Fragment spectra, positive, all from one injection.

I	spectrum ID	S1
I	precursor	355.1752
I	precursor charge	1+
55.0549 (65) = C4H7+
59.0497 (146) = C3H7O+
67.0547 (93) = C5H7+
71.0496 (85) = C4H7O+
79.0543 (80) = C6H7+
81.0702 (107) = C6H9+
83.0496 (78) = C5H7O+
91.0544 (188) = C7H7+
93.0699 (158) = C7H9+
95.0492 (420) = C6H7O+
105.0702 (234) = C8H9+
109.0652 (59) = C7H9O+
111.0803 (61) = C7H11O+
117.0701 (526) = C9H9+
119.0856 (69) = C9H11+
121.0649 (180) = C8H9O+
129.0701 (120) = C10H9+
131.0857 (361) = C10H11+
133.0649 (114) = C9H9O+
133.1012 (614) = C10H13+
135.0439 (160) = C8H7O2+
135.0809 (105) = C9H11O+
142.0778 (147) = C11H10+•
145.0648 (169) = C10H9O+
147.0808 (80) = C10H11O+
147.1169 (61) = C11H15+
157.1017 (184) = C12H13+
163.0753 (280) = C10H11O2+
175.1120 (886) = C12H15O+
193.1231 (107) = C12H17O2+
198.1273 (65)
221.1178 (232) = C13H17O3+
233.0793 (96)
235.1329 (999) = C14H19O3+
239.1283 (164) = C13H19O4+
279.1584 (136)
END
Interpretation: Likely formula C18H26O7 ([M+H]+, ion C18H27O7+). Confidence 0.94. It comes off at 235 s.

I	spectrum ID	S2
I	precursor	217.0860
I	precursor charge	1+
128.0618 (19)
156.0571 (322) = C11H8O+•
157.0648 (21) = C11H9O+ (loss of C2H4O2)
173.0600 (17) = C11H9O2+ (loss of C2H4O)
174.0675 (14)
184.0521 (66) = C12H8O2+•
202.0626 (188) = C12H10O3+•
217.0863 (999) = C13H13O3+ precursor
END
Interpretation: Composition C13H13O3+; not identified further. Confidence 1.00. It comes off at 175 s.

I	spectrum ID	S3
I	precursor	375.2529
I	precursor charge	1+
54.0131 (38)
81.0701 (170) = C6H9+
85.0656 (72) = C5H9O+
93.0701 (57) = C7H9+
95.0857 (65) = C7H11+
105.0337 (71) = C7H5O+
105.0702 (77) = C8H9+
107.0854 (91) = C8H11+
109.1013 (122) = C8H13+
119.0857 (100) = C9H11+
121.1014 (114) = C9H13+
123.0799 (74) = C8H11O+
127.1117 (53) = C8H15O+
133.1014 (62) = C10H13+
137.0963 (65) = C9H13O+
145.1009 (74) = C11H13+
149.0966 (58) = C10H13O+
157.1012 (118) = C12H13+
159.1177 (87) = C12H15+
161.1327 (72) = C12H17+
163.0504 (55)
163.1122 (79) = C11H15O+
175.1121 (141) = C12H15O+
181.1217 (55) = C11H17O2+
183.1176 (62) = C14H15+
185.1320 (69) = C14H17+
205.1234 (89) = C13H17O2+
217.0827 (73)
219.0990 (61)
321.2265 (63)
339.2323 (150) = C23H31O2+ (loss of 2 H2O)
357.2015 (68)
357.2422 (145) = C23H33O3+ (loss of H2O)
375.2542 (999) = C23H35O4+ precursor
END
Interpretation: Composition C23H35O4+; not identified further. Confidence 1.00. It comes off at 249 s.

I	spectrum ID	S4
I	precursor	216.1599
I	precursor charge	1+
86.0603 (523) = C4H8NO+
87.0443 (301) = C4H7O2+
95.0863 (49) = C7H11+
98.0602 (89) = C5H8NO+
100.0756 (43) = C5H10NO+
127.0745 (42)
130.1228 (117) = C7H16NO+ (loss of C4H6O2)
157.0265 (147)
198.1492 (999) = C11H20NO2+ (loss of H2O)
216.1593 (310) = C11H22NO3+ precursor
END
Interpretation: Likely formula C11H21NO3 ([M+H]+, ion C11H22NO3+). Confidence 0.93. It comes off at 123 s.

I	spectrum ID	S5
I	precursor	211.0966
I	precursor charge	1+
55.0184 (57) = C3H3O+
55.0548 (52) = C4H7+
57.0340 (999) = C3H5O+
69.0702 (71) = C5H9+
71.0494 (63) = C4H7O+
81.0339 (54) = C5H5O+
81.0702 (76) = C6H9+
83.0493 (67) = C5H7O+
83.0857 (58) = C6H11+
93.0699 (68) = C7H9+
95.0493 (64) = C6H7O+
95.0855 (172) = C7H11+
99.0442 (107) = C5H7O2+
105.0335 (100) = C7H5O+
105.0700 (87) = C8H9+
107.0856 (159) = C8H11+
109.0649 (75) = C7H9O+
109.1012 (253) = C8H13+
119.0857 (99) = C9H11+ (loss of C2H4O4)
121.0648 (53) = C8H9O+ (loss of C3H6O3)
121.1012 (79) = C9H13+ (loss of C2H2O4)
123.0802 (128) = C8H11O+ (loss of C3H4O3)
125.0960 (54) = C8H13O+ (loss of C3H2O3)
133.1010 (119) = C10H13+ (loss of CH2O4)
135.1168 (280)
137.0963 (124) = C9H13O+ (loss of C2H2O3)
147.1175 (61)
149.0598 (203) = C9H9O2+ (loss of C2H6O2)
151.1123 (61)
153.0909 (69) = C9H13O2+ (loss of C2H2O2)
165.1277 (52)
167.0699 (51) = C9H11O3+ (loss of C2H4O)
175.1479 (119)
193.1223 (94)
193.1595 (73)
211.0963 (230) = C11H15O4+ precursor
END
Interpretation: Composition C11H15O4+; not identified further. Confidence 1.00. It comes off at 173 s.

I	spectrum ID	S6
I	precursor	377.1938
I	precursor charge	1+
71.0495 (66) = C4H7O+
81.0703 (45) = C6H9+
83.0859 (23) = C6H11+
93.0699 (49) = C7H9+
95.0855 (34) = C7H11+
97.0651 (25) = C6H9O+
99.0441 (98) = C5H7O2+
105.0701 (42) = C8H9+
107.0856 (52) = C8H11+
109.0650 (33) = C7H9O+
109.1016 (34) = C8H13+
119.0855 (38) = C9H11+
121.1010 (45) = C9H13+
123.0429 (24)
123.0805 (36) = C8H11O+
125.0598 (23) = C7H9O2+
125.0960 (111) = C8H13O+
127.1118 (142) = C8H15O+
133.1009 (44) = C10H13+
135.1167 (25) = C10H15+
137.0961 (49) = C9H13O+
145.1011 (49) = C11H13+
147.1171 (37) = C11H15+
149.0965 (33) = C10H13O+
151.1115 (25) = C10H15O+
153.0912 (27) = C9H13O2+
155.1069 (102) = C9H15O2+
157.1009 (24) = C12H13+
159.1174 (27) = C12H15+
163.1121 (25) = C11H15O+
171.1166 (49) = C13H15+
207.1019 (37) = C12H15O3+
209.1173 (31) = C12H17O3+
359.2210 (33)
359.2613 (32)
377.1935 (999) = C19H30NaO6+ precursor
END
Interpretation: Composition C19H30NaO6+; not identified further. Another ion of the same compound would help confirm this. Confidence 0.98. It comes off at 230 s.

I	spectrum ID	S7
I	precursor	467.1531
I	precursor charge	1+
71.9888 (29)
82.0990 (24)
95.0103 (66) = C3H4NaO2+
112.0137 (39)
113.0211 (79) = C3H6NaO3+
126.0287 (38)
185.0427 (119) = C6H10NaO5+
201.0369 (67) = C6H10NaO6+
230.0554 (60) = C11H11NaO4+•
259.0811 (58) = C11H15O7+
467.1543 (999) = C20H28NaO11+ precursor
END
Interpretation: Likely formula C20H28O11 ([M+Na]+, ion C20H28NaO11+). Confidence 0.95. It comes off at 152 s.
Structure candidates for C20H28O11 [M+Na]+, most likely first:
  COC(=O)C=Cc1ccc(OC(CO)COC2OC(CO)C(O)C(O)C2O)c(OC)c1 (in silico) (11%)
  other (89%)

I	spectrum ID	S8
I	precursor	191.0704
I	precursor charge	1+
79.0544 (34) = C6H7+
91.0544 (63) = C7H7+
93.0701 (49) = C7H9+ (loss of C4H2O3)
95.0493 (53) = C6H7O+ (loss of C5H4O2)
103.0543 (51) = C8H7+ (loss of C3H4O3)
105.0703 (68) = C8H9+ (loss of C3H2O3)
107.0493 (103) = C7H7O+ (loss of C4H4O2)
107.0855 (40) = C8H11+ (loss of C3O3)
109.0651 (61) = C7H9O+ (loss of C4H2O2)
119.0855 (41) = C9H11+ (loss of C2O3)
121.1013 (46)
131.0495 (63) = C9H7O+ (loss of C2H4O2)
131.0856 (116)
133.0649 (176) = C9H9O+ (loss of C2H2O2)
133.1012 (85)
145.0654 (34) = C10H9O+ (loss of CH2O2)
145.1015 (163)
147.0442 (841) = C9H7O2+ (loss of C2H4O)
148.0518 (42)
149.0966 (45)
155.0856 (56)
163.0756 (72) = C10H11O2+ (loss of CO)
163.1124 (100)
173.0964 (201)
173.1331 (63)
191.0704 (999) = C11H11O3+ precursor
END
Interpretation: Composition C11H11O3+; not identified further. Confidence 1.00. It comes off at 182 s.

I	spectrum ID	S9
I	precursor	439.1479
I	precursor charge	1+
85.0398 (44) = C3H5N2O+
233.0787 (815) = C11H14NaO4+
317.1111 (317) = C14H18N2NaO5+
439.1477 (999) = C21H24N2NaO7+ precursor
END
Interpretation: Likely formula C21H24N2O7 ([M+Na]+, ion C21H24N2NaO7+). Confidence 0.96. It comes off at 245 s.

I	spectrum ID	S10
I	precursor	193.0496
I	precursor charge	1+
105.0336 (66) = C7H5O+ (loss of C3H4O3)
133.1014 (79)
149.0236 (981) = C8H5O3+ (loss of C2H4O)
149.0599 (60) = C9H9O2+ (loss of CO2)
193.0497 (999) = C10H9O4+ precursor
END
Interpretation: Composition C10H9O4+; not identified further. Confidence 0.98. It comes off at 254 s.
Structure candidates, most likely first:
  4-[(2-hydroxyethoxy)carbonyl]benzoic acid, O=C(O)c1ccc(C(=O)OCCO)cc1 as [M+H-H2O]+ (14%)
  3,6-dioxabicyclo[6.2.2]dodeca-1(10),8,11-triene-2,7-dione, O=C1OCCOC(=O)c2ccc1cc2 as [M+H]+ (7%)
  other (79%)

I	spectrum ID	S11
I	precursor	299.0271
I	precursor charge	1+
65.0390 (87) = C5H5+
93.0339 (147) = C6H5O+
108.0445 (52) = C6H6NO+
116.0279 (199) = C3H6N3S+
120.0445 (216) = C7H6NO+
136.0395 (269) = C7H6NO2+
138.0556 (92) = C7H8NO2+
148.0508 (316) = C7H6N3O+
184.0066 (999) = C7H6NO3S+
281.1364 (221)
299.0278 (457) = C10H11N4O3S2+ precursor
END
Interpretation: Likely formula C10H10N4O3S2 ([M+H]+, ion C10H11N4O3S2+). Class: Benzene and substituted derivatives. Confidence 0.99. It comes off at 152 s.
Structure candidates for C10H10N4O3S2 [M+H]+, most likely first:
  Cc1nnc(NS(=O)(=O)c2ccc(NC=O)cc2)s1 (in silico) (22%)
  other (78%)

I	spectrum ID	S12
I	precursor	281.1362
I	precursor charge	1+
89.0599 (999) = C4H9O2+
133.0860 (387) = C6H13O3+
177.1123 (70) = C8H17O4+
END
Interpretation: Composition C13H22NaO5+; not identified further. Another ion of the same compound would help confirm this. Confidence 0.92. It comes off at 75 s.

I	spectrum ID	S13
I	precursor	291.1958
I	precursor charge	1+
55.0547 (95) = C4H7+
57.0705 (108)
67.0547 (168) = C5H7+
69.0702 (90) = C5H9+
71.0859 (89)
79.0546 (147) = C6H7+
81.0702 (182) = C6H9+
83.0858 (80) = C6H11+
85.0651 (153)
91.0542 (92) = C7H7+
93.0702 (283) = C7H9+
95.0492 (73) = C6H7O+
95.0855 (159) = C7H11+
105.0700 (104) = C8H9+
107.0856 (167) = C8H11+
109.1012 (128) = C8H13+
119.0854 (77) = C9H11+
121.0647 (71) = C8H9O+
121.1014 (231) = C9H13+
131.0857 (82) = C10H11+
133.1013 (78) = C10H13+
135.1167 (125) = C10H15+
147.1169 (106) = C11H15+
149.0599 (312)
149.0963 (113) = C10H13O+
163.1120 (93) = C11H15O+
171.1167 (90) = C13H15+
175.1115 (86)
193.1221 (69)
227.1794 (78) = C17H23+ (loss of CH2O2 + H2O)
243.2509 (79)
245.1905 (137) = C17H25O+ (loss of CH2O2)
255.1751 (98) = C18H23O+ (loss of 2 H2O)
263.2002 (84)
273.1861 (387) = C18H25O2+ (loss of H2O)
291.1956 (999) = C18H27O3+ precursor
END
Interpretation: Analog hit: FA 18:2;O3 | [M+H-2H2O]+ | delta -2.0157 | -H2. Ion formula C18H27O3+. The formula is firmer than the structure. It comes off at 261 s.

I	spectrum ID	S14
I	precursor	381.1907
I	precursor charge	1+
67.0546 (69) = C5H7+
71.0495 (133) = C4H7O+
79.0545 (82) = C6H7+
81.0700 (160) = C6H9+
91.0544 (198) = C7H7+
93.0701 (111) = C7H9+
95.0493 (999) = C6H7O+
95.0859 (55) = C7H11+
105.0699 (119) = C8H9+
109.0650 (85) = C7H9O+
117.0701 (458) = C9H9+
119.0857 (144) = C9H11+
121.0648 (195) = C8H9O+
123.0807 (61) = C8H11O+
127.1121 (71) = C8H15O+
129.0701 (117) = C10H9+
131.0857 (186) = C10H11+
133.1011 (61) = C10H13+
135.0806 (108) = C9H11O+
141.0701 (60) = C11H9+
143.0855 (262) = C11H11+
145.0650 (67) = C10H9O+
147.0806 (152) = C10H11O+
147.1172 (62) = C11H15+
155.0861 (105) = C12H11+
157.1015 (95) = C12H13+
159.1172 (155) = C12H15+
163.1117 (64) = C11H15O+
173.0962 (89) = C12H13O+
173.1323 (63) = C13H17+
183.1175 (150) = C14H15+
201.1282 (287) = C14H17O+
209.1167 (60) = C12H17O3+
253.1053 (86)
261.1492 (56) = C16H21O3+
363.2167 (113)
END
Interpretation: Likely formula C20H28O7 ([M+H]+, ion C20H29O7+). Confidence 0.75. It comes off at 244 s.

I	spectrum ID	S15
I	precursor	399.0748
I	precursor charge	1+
60.0450 (76)
67.0546 (126) = C5H7+
80.8836 (51)
81.0702 (172) = C6H9+
91.0546 (153) = C7H7+
93.0699 (85) = C7H9+
95.0855 (130) = C7H11+
97.1015 (100) = C7H13+
105.0337 (332) = C7H5O+
109.1014 (229) = C8H13+
114.0825 (59)
117.0701 (106) = C9H9+
119.0857 (96) = C9H11+
125.0966 (148) = C8H13O+
135.0802 (107) = C9H11O+
149.0600 (909) = C9H9O2+
163.0753 (161) = C10H11O2+
174.1476 (57)
179.0017 (196) = C5H7O5S+
189.1128 (77)
197.0122 (999) = C5H9O6S+
199.0963 (105) = C10H15O4+
215.0219 (348) = C5H11O7S+
267.0544 (387) = C9H15O7S+
283.1190 (58) = C14H19O6+
285.0648 (122)
336.2950 (60)
371.0794 (399) = C16H19O8S+ (loss of CO)
399.0758 (893) = C17H19O9S+ precursor
END
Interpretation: C17H19O9S+ fits the precursor and fragments; [M+H]+ of C17H18O9S. Structure not assigned. It comes off at 295 s.

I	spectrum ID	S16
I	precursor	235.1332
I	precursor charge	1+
67.0547 (66) = C5H7+
79.0547 (113) = C6H7+
81.0702 (334) = C6H9+
91.0545 (68) = C7H7+
93.0700 (244) = C7H9+
95.0493 (87) = C6H7O+
95.0857 (78) = C7H11+
97.0650 (114) = C6H9O+
99.0441 (81)
105.0700 (161) = C8H9+
107.0494 (90) = C7H7O+
107.0857 (128) = C8H11+
109.0650 (375) = C7H9O+
119.0854 (123) = C9H11+
121.0650 (999) = C8H9O+
123.0443 (67) = C7H7O2+
127.0756 (212)
131.0858 (69) = C10H11+
133.0653 (71) = C9H9O+
135.0809 (141) = C9H11O+
137.0596 (115)
143.0857 (91) = C11H11+ (loss of C3H8O3)
145.1016 (71) = C11H13+ (loss of C3H6O3)
147.0806 (63) = C10H11O+ (loss of C4H8O2)
147.1167 (128) = C11H15+ (loss of C3H4O3)
149.0964 (67)
157.1016 (231) = C12H13+ (loss of C2H6O3)
161.1330 (74) = C12H17+ (loss of C2H2O3)
171.1172 (232) = C13H15+ (loss of CH2O2 + H2O)
175.1122 (441) = C12H15O+ (loss of C2H4O2)
181.1015 (111) = C14H13+ (loss of 3 H2O)
189.0913 (72) = C12H13O2+ (loss of C2H6O)
189.1276 (354) = C13H17O+ (loss of CH2O2)
199.1121 (453) = C14H15O+ (loss of 2 H2O)
217.1227 (697) = C14H17O2+ (loss of H2O)
235.1331 (578) = C14H19O3+ precursor
END
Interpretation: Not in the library, but it fragments like Rupestonic acid (C=C(C(=O)O)C1CCC(C)C2CC(=O)C(C)=C2C1) offset by -14.0157 = -CH2. So [M+H]+ of C14H18O3. Suggests one CH2 fewer (demethylated form or lower homolog). The link is tentative. It comes off at 161 s.

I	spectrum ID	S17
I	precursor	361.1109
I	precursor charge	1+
68.0364 (20)
82.9588 (27)
85.0286 (64) = C4H5O2+
97.0286 (24) = C5H5O2+
99.0443 (22) = C5H7O2+
127.0389 (23) = C6H7O3+
163.0281 (55)
205.0391 (82)
217.0013 (37)
250.1856 (28)
263.0074 (28)
269.0627 (50) = C10H14NaO7+ (loss of C3H8O3)
272.0656 (56)
329.0844 (338) = C12H18NaO9+ (loss of CH4O)
343.0634 (28)
361.1112 (999) = C13H22NaO10+ precursor
END
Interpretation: Likely formula C13H22O10 ([M+Na]+, ion C13H22NaO10+). Confidence 0.94. It comes off at 21 s.

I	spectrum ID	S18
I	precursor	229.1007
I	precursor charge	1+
109.1014 (48) = C8H13+
113.0170 (314) = C4H5N2S+
193.0799 (54) = C10H13N2S+ (loss of 2 H2O)
211.0904 (894) = C10H15N2OS+ (loss of H2O)
229.1011 (999) = C10H17N2O2S+ precursor
END
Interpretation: Likely formula C10H16N2O2S ([M+H]+, ion C10H17N2O2S+). Confidence 0.99. It comes off at 145 s.
Structure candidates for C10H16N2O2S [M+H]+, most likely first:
  Nc1nc(CCCCCCC(=O)O)cs1 (in silico) (12%)
  other (88%)

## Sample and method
Source: Homo sapiens
Mass spectrometer: Q Exactive
Sample: clinical group: Staphylococcus aureus device infection; treatment: bacteriophage therapy with antibiotics; method: C18 reverse phase, positive ESI, Q Exactive; extract: ethanol-water (1:1); time: day 24; material: skin swab
Project: Bacteriophage
